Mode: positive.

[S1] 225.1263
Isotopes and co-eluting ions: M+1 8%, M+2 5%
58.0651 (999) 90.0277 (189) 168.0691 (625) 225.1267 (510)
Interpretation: Ion formula C8H21N2O3S+; adduct and structure open. It comes off at 833 s. Energy setting: 50.
Fragment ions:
- 58.0651: C3H8N+
- 168.0691: C5H14NO3S+
- 225.1267: C8H21N2O3S+ (precursor)

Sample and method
Instrument: Thermo Orbitrap Exploris 240
Run type: blank
Data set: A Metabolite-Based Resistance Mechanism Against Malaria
